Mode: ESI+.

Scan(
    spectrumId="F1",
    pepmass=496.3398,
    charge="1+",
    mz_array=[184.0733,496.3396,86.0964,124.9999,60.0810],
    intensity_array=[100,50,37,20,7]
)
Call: Level 3: LPC 16:0 | C24H50NO7P | [M+H]+. RT 7.5 min.
Peak formulas, by exact mass: 60.0810 = C3H10N+ | 86.0964 = C5H12N+ | 124.9999 = C2H6O4P+ | 184.0733 = C5H15NO4P+ | 496.3396 = C24H51NO7P+ (precursor)

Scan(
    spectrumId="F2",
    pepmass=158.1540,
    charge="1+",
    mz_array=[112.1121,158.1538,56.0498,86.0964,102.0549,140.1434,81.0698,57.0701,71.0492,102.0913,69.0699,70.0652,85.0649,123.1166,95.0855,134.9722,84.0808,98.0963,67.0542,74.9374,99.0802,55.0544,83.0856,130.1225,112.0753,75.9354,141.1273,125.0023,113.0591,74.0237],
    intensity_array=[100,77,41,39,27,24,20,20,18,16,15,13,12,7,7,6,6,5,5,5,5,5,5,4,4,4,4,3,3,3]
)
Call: C9H20NO+; most likely C9H19NO as [M+H]+. No structure assigned. RT 7.5 min.
Peak formulas, by exact mass: 55.0544 = C4H7+ loss of C5H13NO | 56.0498 = C3H6N+ loss of C6H14O | 57.0701 = C4H9+ loss of C5H11NO | 67.0542 = C5H7+ loss of C4H13NO | 69.0699 = C5H9+ loss of C4H11NO | 70.0652 = C4H8N+ loss of C5H12O | 71.0492 = C4H7O+ loss of C5H13N | 81.0698 = C6H9+ loss of C3H11NO | 83.0856 = C6H11+ loss of C3H9NO | 84.0808 = C5H10N+ loss of C4H10O | 85.0649 = C5H9O+ loss of C4H11N | 86.0964 = C5H12N+ loss of C4H8O | 95.0855 = C7H11+ loss of C2H9NO | 98.0963 = C6H12N+ loss of C3H8O | 99.0802 = C6H11O+ loss of C3H9N | 102.0913 = C5H12NO+ loss of C4H8 | 112.1121 = C7H14N+ loss of C2H6O | 123.1166 = C9H15+ loss of H2O + NH3 | 130.1225 = C7H16NO+ loss of C2H4 | 140.1434 = C9H18N+ loss of H2O | 158.1538 = C9H20NO+ (precursor)

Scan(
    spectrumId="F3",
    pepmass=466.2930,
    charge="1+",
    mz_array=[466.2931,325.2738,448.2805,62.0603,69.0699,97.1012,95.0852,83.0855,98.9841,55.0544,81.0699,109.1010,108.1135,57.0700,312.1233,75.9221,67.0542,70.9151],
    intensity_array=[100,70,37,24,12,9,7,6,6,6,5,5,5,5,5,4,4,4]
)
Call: Lipid: LPE 17:1 (C22H44NO7P, [M+H]+). RT 7.5 min.
Peak formulas, by exact mass: 55.0544 = C4H7+ | 57.0700 = C4H9+ | 62.0603 = C2H8NO+ | 67.0542 = C5H7+ | 69.0699 = C5H9+ | 81.0699 = C6H9+ | 83.0855 = C6H11+ | 95.0852 = C7H11+ | 97.1012 = C7H13+ | 98.9841 = H4O4P+ | 109.1010 = C8H13+ | 325.2738 = C20H37O3+ loss of C2H8NO4P | 448.2805 = C22H43NO6P+ loss of H2O | 466.2931 = C22H45NO7P+ (precursor)

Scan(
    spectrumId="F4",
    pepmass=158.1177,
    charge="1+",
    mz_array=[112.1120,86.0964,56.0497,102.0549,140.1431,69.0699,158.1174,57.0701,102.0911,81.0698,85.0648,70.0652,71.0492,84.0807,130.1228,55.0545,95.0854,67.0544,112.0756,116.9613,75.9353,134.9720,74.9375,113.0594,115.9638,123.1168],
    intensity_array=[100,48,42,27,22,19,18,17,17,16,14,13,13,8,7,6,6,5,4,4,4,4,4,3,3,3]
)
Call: C8H16NO2+; most likely C8H15NO2 as [M+H]+. No structure assigned. RT 7.6 min.
Peak formulas, by exact mass: 55.0545 = C4H7+ loss of C4H9NO2 | 56.0497 = C3H6N+ loss of C5H10O2 | 57.0701 = C4H9+ loss of C4H7NO2 | 67.0544 = C5H7+ loss of C3H9NO2 | 69.0699 = C5H9+ loss of C3H7NO2 | 70.0652 = C4H8N+ loss of C4H8O2 | 71.0492 = C4H7O+ loss of C4H9NO | 81.0698 = C6H9+ loss of C2H7NO2 | 84.0807 = C5H10N+ loss of C3H6O2 | 85.0648 = C5H9O+ loss of C3H7NO | 86.0964 = C5H12N+ loss of C3H4O2 | 95.0854 = C7H11+ loss of CH5NO2 | 102.0549 = C4H8NO2+ loss of C4H8 | 102.0911 = C5H12NO+ loss of C3H4O | 112.0756 = C6H10NO+ loss of C2H6O | 112.1120 = C7H14N+ loss of CH2O2 | 130.1228 = C7H16NO+ loss of CO | 158.1174 = C8H16NO2+ (precursor)

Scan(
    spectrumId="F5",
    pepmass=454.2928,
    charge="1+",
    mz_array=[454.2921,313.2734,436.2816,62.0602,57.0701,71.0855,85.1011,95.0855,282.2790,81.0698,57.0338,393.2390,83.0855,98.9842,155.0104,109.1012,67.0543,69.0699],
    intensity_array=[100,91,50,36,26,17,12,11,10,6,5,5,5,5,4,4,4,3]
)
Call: LPE 16:0, C21H44NO7P, [M+H]+; lysophosphatidylethanolamine by its class-specific fragments. Branching and the place of the chain on the backbone are not determined. RT 7.6 min.
Peak formulas, by exact mass: 57.0338 = C3H5O+ | 57.0701 = C4H9+ | 62.0602 = C2H8NO+ | 67.0543 = C5H7+ | 71.0855 = C5H11+ | 81.0698 = C6H9+ | 83.0855 = C6H11+ | 85.1011 = C6H13+ | 95.0855 = C7H11+ | 98.9842 = H4O4P+ | 109.1012 = C8H13+ | 155.0104 = C3H8O5P+ | 282.2790 = C18H36NO+ loss of C3H9O6P | 313.2734 = C19H37O3+ loss of C2H8NO4P | 393.2390 = C19H38O6P+ loss of C2H7NO | 436.2816 = C21H43NO6P+ loss of H2O | 454.2921 = C21H45NO7P+ (precursor)

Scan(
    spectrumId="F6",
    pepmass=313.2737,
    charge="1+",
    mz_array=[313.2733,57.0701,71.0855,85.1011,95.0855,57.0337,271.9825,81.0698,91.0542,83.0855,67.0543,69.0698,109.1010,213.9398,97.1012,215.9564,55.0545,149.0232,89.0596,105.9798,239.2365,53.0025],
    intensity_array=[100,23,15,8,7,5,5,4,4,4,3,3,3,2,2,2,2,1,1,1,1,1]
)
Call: The ion is C19H37O3+. RT 7.6 min.
Peak formulas, by exact mass: 55.0545 = C4H7+ | 57.0337 = C3H5O+ | 57.0701 = C4H9+ | 67.0543 = C5H7+ | 69.0698 = C5H9+ | 71.0855 = C5H11+ | 81.0698 = C6H9+ | 83.0855 = C6H11+ | 85.1011 = C6H13+ | 91.0542 = C7H7+ | 95.0855 = C7H11+ | 97.1012 = C7H13+ | 109.1010 = C8H13+ | 313.2733 = C19H37O3+ (precursor)

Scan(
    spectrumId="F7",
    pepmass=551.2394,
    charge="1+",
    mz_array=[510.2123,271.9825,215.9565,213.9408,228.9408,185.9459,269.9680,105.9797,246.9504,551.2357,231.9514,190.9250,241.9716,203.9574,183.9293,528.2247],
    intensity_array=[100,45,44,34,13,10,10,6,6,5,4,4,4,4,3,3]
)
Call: No annotation. RT 7.6 min.

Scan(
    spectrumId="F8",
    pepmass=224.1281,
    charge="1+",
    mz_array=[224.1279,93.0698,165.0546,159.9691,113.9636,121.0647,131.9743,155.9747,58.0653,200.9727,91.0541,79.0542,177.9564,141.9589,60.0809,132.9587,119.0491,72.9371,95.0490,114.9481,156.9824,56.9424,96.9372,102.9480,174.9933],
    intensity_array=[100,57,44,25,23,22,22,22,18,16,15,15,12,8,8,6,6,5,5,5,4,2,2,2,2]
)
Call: The ion is C12H18NO3+. RT 7.6 min.
Peak formulas, by exact mass: 58.0653 = C3H8N+ loss of C9H10O3 | 60.0809 = C3H10N+ loss of C9H8O3 | 79.0542 = C6H7+ loss of C6H11NO3 | 91.0541 = C7H7+ loss of C5H11NO3 | 93.0698 = C7H9+ loss of C5H9NO3 | 95.0490 = C6H7O+ loss of C6H11NO2 | 119.0491 = C8H7O+ loss of C4H11NO2 | 121.0647 = C8H9O+ loss of C4H9NO2 | 165.0546 = C9H9O3+ loss of C3H9N | 224.1279 = C12H18NO3+ (precursor)

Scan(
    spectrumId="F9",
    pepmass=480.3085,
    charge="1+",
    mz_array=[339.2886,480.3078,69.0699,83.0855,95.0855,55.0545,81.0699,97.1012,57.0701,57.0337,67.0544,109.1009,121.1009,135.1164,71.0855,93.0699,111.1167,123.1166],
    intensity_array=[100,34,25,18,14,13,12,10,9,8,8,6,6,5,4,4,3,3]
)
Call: Fragments are those of a lysophosphatidylethanolamine. Mass fits LPE 18:1, C23H46NO7P, as [M+H]+. RT 7.6 min.
Peak formulas, by exact mass: 55.0545 = C4H7+ | 57.0337 = C3H5O+ | 57.0701 = C4H9+ | 67.0544 = C5H7+ | 69.0699 = C5H9+ | 71.0855 = C5H11+ | 81.0699 = C6H9+ | 83.0855 = C6H11+ | 95.0855 = C7H11+ | 97.1012 = C7H13+ | 109.1009 = C8H13+ | 121.1009 = C9H13+ | 135.1164 = C10H15+ | 339.2886 = C21H39O3+ loss of C2H8NO4P | 480.3078 = C23H47NO7P+ (precursor)

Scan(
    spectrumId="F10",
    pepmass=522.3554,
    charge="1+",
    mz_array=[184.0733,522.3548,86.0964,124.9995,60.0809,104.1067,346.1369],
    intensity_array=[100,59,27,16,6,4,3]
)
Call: LPC 18:1, C26H52NO7P, [M+H]+; lysophosphatidylcholine by its class-specific fragments. RT 7.7 min.
Peak formulas, by exact mass: 60.0809 = C3H10N+ | 86.0964 = C5H12N+ | 104.1067 = C5H14NO+ | 124.9995 = C2H6O4P+ | 184.0733 = C5H15NO4P+ | 522.3548 = C26H53NO7P+ (precursor)

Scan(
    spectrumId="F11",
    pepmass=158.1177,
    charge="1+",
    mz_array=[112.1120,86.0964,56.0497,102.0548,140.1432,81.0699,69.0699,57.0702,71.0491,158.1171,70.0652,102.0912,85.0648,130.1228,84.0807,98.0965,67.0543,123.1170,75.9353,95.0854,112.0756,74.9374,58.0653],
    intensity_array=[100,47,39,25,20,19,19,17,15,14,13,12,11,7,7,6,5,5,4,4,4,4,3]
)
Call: C8H16NO2+; most likely C8H15NO2 as [M+H]+. No structure assigned. RT 7.7 min.
Ranked candidates for C8H15NO2 [M+H]+: 2-(ethenylamino)-4-methylpentanoic acid, C=CNC(CC(C)C)C(=O)O: 0.12 | 2-methyl-4-(2-methylpropyl)-1,3-oxazolidin-5-one, CC(C)CC1NC(C)OC1=O: 0.04 | other: 0.84
Peak formulas, by exact mass: 56.0497 = C3H6N+ loss of C5H10O2 | 57.0702 = C4H9+ loss of C4H7NO2 | 67.0543 = C5H7+ loss of C3H9NO2 | 69.0699 = C5H9+ loss of C3H7NO2 | 70.0652 = C4H8N+ loss of C4H8O2 | 71.0491 = C4H7O+ loss of C4H9NO | 81.0699 = C6H9+ loss of C2H7NO2 | 84.0807 = C5H10N+ loss of C3H6O2 | 85.0648 = C5H9O+ loss of C3H7NO | 86.0964 = C5H12N+ loss of C3H4O2 | 95.0854 = C7H11+ loss of CH5NO2 | 98.0965 = C6H12N+ loss of C2H4O2 | 102.0548 = C4H8NO2+ loss of C4H8 | 102.0912 = C5H12NO+ loss of C3H4O | 112.1120 = C7H14N+ loss of CH2O2 | 130.1228 = C7H16NO+ loss of CO | 158.1171 = C8H16NO2+ (precursor)

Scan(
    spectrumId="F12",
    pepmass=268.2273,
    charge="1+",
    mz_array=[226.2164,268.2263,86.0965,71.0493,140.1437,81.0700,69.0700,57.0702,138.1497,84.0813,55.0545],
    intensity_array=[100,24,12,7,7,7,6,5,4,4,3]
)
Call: The ion is C16H30NO2+. RT 7.7 min.
Peak formulas, by exact mass: 57.0702 = C4H9+ | 69.0700 = C5H9+ loss of C11H21NO2 | 71.0493 = C4H7O+ loss of C12H23NO | 81.0700 = C6H9+ loss of C10H21NO2 | 86.0965 = C5H12N+ loss of C11H18O2 | 140.1437 = C9H18N+ loss of C7H12O2 | 226.2164 = C14H28NO+ loss of C2H2O | 268.2263 = C16H30NO2+ (precursor)

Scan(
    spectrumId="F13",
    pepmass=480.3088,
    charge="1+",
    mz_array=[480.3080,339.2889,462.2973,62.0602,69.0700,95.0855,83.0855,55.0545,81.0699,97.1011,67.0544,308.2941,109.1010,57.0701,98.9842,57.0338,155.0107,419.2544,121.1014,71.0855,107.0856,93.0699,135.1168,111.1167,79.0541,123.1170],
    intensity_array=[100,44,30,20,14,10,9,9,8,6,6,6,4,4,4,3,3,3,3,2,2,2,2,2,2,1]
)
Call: Fragments are those of a lysophosphatidylethanolamine. Mass fits LPE 18:1, C23H46NO7P, as [M+H]+. RT 7.7 min.
Peak formulas, by exact mass: 55.0545 = C4H7+ | 57.0338 = C3H5O+ | 57.0701 = C4H9+ | 62.0602 = C2H8NO+ | 67.0544 = C5H7+ | 69.0700 = C5H9+ | 71.0855 = C5H11+ | 81.0699 = C6H9+ | 83.0855 = C6H11+ | 93.0699 = C7H9+ | 95.0855 = C7H11+ | 97.1011 = C7H13+ | 98.9842 = H4O4P+ | 107.0856 = C8H11+ | 109.1010 = C8H13+ | 111.1167 = C8H15+ | 121.1014 = C9H13+ | 135.1168 = C10H15+ | 155.0107 = C3H8O5P+ | 308.2941 = C20H38NO+ loss of C3H9O6P | 339.2889 = C21H39O3+ loss of C2H8NO4P | 419.2544 = C21H40O6P+ loss of C2H7NO | 462.2973 = C23H45NO6P+ loss of H2O | 480.3080 = C23H47NO7P+ (precursor)

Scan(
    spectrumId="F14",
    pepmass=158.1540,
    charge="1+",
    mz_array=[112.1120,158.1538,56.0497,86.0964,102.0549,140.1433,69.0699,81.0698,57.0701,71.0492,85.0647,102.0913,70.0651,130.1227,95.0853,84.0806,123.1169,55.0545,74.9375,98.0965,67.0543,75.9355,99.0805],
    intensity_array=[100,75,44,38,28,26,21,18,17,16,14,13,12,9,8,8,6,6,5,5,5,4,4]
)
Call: C9H20NO+; most likely C9H19NO as [M+H]+. No structure assigned. RT 7.8 min.
Peak formulas, by exact mass: 55.0545 = C4H7+ loss of C5H13NO | 56.0497 = C3H6N+ loss of C6H14O | 57.0701 = C4H9+ loss of C5H11NO | 67.0543 = C5H7+ loss of C4H13NO | 69.0699 = C5H9+ loss of C4H11NO | 70.0651 = C4H8N+ loss of C5H12O | 71.0492 = C4H7O+ loss of C5H13N | 81.0698 = C6H9+ loss of C3H11NO | 84.0806 = C5H10N+ loss of C4H10O | 85.0647 = C5H9O+ loss of C4H11N | 86.0964 = C5H12N+ loss of C4H8O | 95.0853 = C7H11+ loss of C2H9NO | 98.0965 = C6H12N+ loss of C3H8O | 102.0913 = C5H12NO+ loss of C4H8 | 112.1120 = C7H14N+ loss of C2H6O | 123.1169 = C9H15+ loss of H2O + NH3 | 130.1227 = C7H16NO+ loss of C2H4 | 140.1433 = C9H18N+ loss of H2O | 158.1538 = C9H20NO+ (precursor)

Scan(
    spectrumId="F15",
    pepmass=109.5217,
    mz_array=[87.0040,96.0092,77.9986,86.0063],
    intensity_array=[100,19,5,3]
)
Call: No annotation. RT 7.8 min.

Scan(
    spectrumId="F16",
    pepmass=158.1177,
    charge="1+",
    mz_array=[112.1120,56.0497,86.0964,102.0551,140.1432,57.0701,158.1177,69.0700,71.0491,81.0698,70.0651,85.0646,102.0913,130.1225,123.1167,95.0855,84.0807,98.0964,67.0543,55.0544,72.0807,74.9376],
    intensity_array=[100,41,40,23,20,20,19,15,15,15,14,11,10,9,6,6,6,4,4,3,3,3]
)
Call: C8H16NO2+; most likely C8H15NO2 as [M+H]+. No structure assigned. RT 7.8 min.
Peak formulas, by exact mass: 56.0497 = C3H6N+ loss of C5H10O2 | 57.0701 = C4H9+ loss of C4H7NO2 | 67.0543 = C5H7+ loss of C3H9NO2 | 69.0700 = C5H9+ loss of C3H7NO2 | 70.0651 = C4H8N+ loss of C4H8O2 | 71.0491 = C4H7O+ loss of C4H9NO | 81.0698 = C6H9+ loss of C2H7NO2 | 84.0807 = C5H10N+ loss of C3H6O2 | 85.0646 = C5H9O+ loss of C3H7NO | 86.0964 = C5H12N+ loss of C3H4O2 | 95.0855 = C7H11+ loss of CH5NO2 | 98.0964 = C6H12N+ loss of C2H4O2 | 102.0551 = C4H8NO2+ loss of C4H8 | 102.0913 = C5H12NO+ loss of C3H4O | 112.1120 = C7H14N+ loss of CH2O2 | 130.1225 = C7H16NO+ loss of CO | 158.1177 = C8H16NO2+ (precursor)

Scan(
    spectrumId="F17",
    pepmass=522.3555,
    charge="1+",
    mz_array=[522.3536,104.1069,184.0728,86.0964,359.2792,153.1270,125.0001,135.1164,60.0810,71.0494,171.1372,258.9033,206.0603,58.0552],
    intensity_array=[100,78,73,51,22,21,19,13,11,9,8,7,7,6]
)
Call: lysophosphatidylcholine; LPC 18:1; C26H52NO7P; [M+H]+. The chain is known only by its carbons and double bonds. RT 7.9 min.
Peak formulas, by exact mass: 60.0810 = C3H10N+ | 71.0494 = C4H7O+ | 86.0964 = C5H12N+ | 104.1069 = C5H14NO+ | 125.0001 = C2H6O4P+ | 135.1164 = C10H15+ | 153.1270 = C10H17O+ | 171.1372 = C10H19O2+ | 184.0728 = C5H15NO4P+ | 522.3536 = C26H53NO7P+ (precursor)

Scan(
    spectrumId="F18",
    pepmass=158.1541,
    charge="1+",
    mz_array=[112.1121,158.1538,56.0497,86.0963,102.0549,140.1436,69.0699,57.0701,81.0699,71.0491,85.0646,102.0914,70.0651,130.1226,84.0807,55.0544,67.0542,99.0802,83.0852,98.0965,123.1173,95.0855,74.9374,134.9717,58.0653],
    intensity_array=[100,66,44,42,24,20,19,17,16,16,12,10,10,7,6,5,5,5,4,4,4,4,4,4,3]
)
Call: C9H20NO+; most likely C9H19NO as [M+H]+. No structure assigned. RT 7.9 min.
Peak formulas, by exact mass: 55.0544 = C4H7+ loss of C5H13NO | 56.0497 = C3H6N+ loss of C6H14O | 57.0701 = C4H9+ loss of C5H11NO | 67.0542 = C5H7+ loss of C4H13NO | 69.0699 = C5H9+ loss of C4H11NO | 70.0651 = C4H8N+ loss of C5H12O | 71.0491 = C4H7O+ loss of C5H13N | 81.0699 = C6H9+ loss of C3H11NO | 83.0852 = C6H11+ loss of C3H9NO | 84.0807 = C5H10N+ loss of C4H10O | 85.0646 = C5H9O+ loss of C4H11N | 86.0963 = C5H12N+ loss of C4H8O | 98.0965 = C6H12N+ loss of C3H8O | 99.0802 = C6H11O+ loss of C3H9N | 102.0914 = C5H12NO+ loss of C4H8 | 112.1121 = C7H14N+ loss of C2H6O | 123.1173 = C9H15+ loss of H2O + NH3 | 130.1226 = C7H16NO+ loss of C2H4 | 140.1436 = C9H18N+ loss of H2O | 158.1538 = C9H20NO+ (precursor)

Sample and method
Organism or sample type: Pseudomonas aeruginosa
Mass spectrometer: Q Exactive
Medium: Lysogeny Broth (LB)
Strain: isolate VVP8
Health: cystic fibrosis clinical isolate
Material: culture
Extract: ethyl acetate then methanol
Project: P aeruginosa specialized metabolome
MassIVE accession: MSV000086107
